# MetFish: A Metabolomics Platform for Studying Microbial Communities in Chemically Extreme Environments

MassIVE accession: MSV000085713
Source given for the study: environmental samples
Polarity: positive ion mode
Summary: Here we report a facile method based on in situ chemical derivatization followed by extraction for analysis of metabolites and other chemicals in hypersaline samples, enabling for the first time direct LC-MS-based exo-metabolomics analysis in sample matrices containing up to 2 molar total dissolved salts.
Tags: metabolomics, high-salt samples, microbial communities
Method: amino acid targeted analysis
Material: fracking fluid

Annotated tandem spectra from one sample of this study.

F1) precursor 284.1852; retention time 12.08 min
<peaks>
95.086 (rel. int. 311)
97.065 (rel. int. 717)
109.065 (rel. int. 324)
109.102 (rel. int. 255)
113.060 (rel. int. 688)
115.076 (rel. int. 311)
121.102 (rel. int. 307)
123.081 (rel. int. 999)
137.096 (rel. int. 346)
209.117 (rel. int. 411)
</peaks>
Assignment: C15H26NO4+; most likely C15H22O4 as [M+NH4]+. No structure assigned.
Peak assignments: 95.086 = C7H11+ | 97.065 = C6H9O+ | 109.065 = C7H9O+ | 109.102 = C8H13+ | 113.060 = C6H9O2+ | 115.076 = C6H11O2+ | 121.102 = C9H13+ | 123.081 = C8H11O+ | 137.096 = C9H13O+ | 209.117 = C12H17O3+ (C3H9NO lost)

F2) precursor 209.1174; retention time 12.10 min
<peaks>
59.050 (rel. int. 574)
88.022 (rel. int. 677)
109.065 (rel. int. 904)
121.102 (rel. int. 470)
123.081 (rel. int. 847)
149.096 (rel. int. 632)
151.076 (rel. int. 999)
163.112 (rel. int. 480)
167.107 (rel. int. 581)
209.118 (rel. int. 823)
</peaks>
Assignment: Ion formula C12H17O3+; adduct and structure open. May be an in-source fragment of F1.
Peak assignments: 59.050 = C3H7O+ | 109.065 = C7H9O+ | 121.102 = C9H13+ (C3H4O3 lost) | 123.081 = C8H11O+ (C4H6O2 lost) | 149.096 = C10H13O+ (C2H4O2 lost) | 151.076 = C9H11O2+ (C3H6O lost) | 163.112 = C11H15O+ (CH2O2 lost) | 167.107 = C10H15O2+ (C2H2O lost) | 209.118 = precursor

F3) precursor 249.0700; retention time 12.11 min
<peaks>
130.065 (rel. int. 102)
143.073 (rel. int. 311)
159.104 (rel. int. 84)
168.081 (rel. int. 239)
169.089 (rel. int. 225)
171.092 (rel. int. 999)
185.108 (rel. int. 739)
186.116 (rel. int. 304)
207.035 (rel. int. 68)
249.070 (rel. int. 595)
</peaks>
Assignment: Ion formula probably C12H13N2O2S+.
Peak assignments: 130.065 = C9H8N+ | 143.073 = C10H9N+• | 168.081 = C12H10N+ (H3NO2S lost) | 169.089 = C12H11N+• | 185.108 = C12H13N2+ (O2S lost) | 249.070 = precursor
